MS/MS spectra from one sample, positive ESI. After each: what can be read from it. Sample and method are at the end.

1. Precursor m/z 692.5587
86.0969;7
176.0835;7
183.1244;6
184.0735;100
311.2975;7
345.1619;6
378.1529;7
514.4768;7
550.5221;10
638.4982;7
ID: Level 3: PC O-30:0 | C38H78NO7P | [M+H]+. Sum composition; the individual chains are not resolved. tR 2.3 min.
Assigned peaks: m/z 86.0969 C5H12N+; m/z 184.0735 C5H15NO4P+; m/z 550.5221 C35H68NO3+

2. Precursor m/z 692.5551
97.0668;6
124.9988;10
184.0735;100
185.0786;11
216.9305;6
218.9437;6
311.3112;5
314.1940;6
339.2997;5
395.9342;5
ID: [M+H]+ of PC O-30:0, C38H78NO7P (rule-based lipid annotation). tR 2.5 min.
Assigned peaks: m/z 124.9988 C2H6O4P+; m/z 184.0735 C5H15NO4P+

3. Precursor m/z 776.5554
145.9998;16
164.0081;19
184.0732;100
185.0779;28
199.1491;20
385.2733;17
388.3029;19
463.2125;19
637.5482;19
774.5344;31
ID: The ion is best explained as C45H79NO7P+. tR 2.7 min.
Assigned peaks: m/z 145.9998 C4H5NO3P+; m/z 184.0732 C5H15NO4P+; m/z 199.1491 C15H19+; m/z 463.2125 C24H34NO6P+•

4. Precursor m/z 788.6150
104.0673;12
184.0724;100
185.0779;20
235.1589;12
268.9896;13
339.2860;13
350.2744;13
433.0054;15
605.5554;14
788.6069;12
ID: [M+H]+ of PC 36:1, C44H86NO8P (rule-based lipid annotation). tR 3.8 min.
Assigned peaks: m/z 184.0724 C5H15NO4P+; m/z 605.5554 C42H71NO+•; m/z 788.6069 C44H87NO8P+ (precursor)

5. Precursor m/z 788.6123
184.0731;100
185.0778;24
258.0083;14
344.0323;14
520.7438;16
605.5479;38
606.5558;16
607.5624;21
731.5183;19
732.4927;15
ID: Level 3: PC 36:1 | C44H86NO8P | [M+H]+. tR 3.8 min.
Assigned peaks: m/z 184.0731 C5H15NO4P+; m/z 605.5479 C39H73O4+; m/z 606.5558 C35H77NO4P+; m/z 607.5624 C39H75O4+

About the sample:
MS platform: maXis
Study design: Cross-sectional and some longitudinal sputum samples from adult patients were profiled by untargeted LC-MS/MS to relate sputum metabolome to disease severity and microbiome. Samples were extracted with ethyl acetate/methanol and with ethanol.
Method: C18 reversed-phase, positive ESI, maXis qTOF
Run type: blank
Data set: Cross Sectional CF Sputum Samples
Tags: cystic fibrosis, sputum
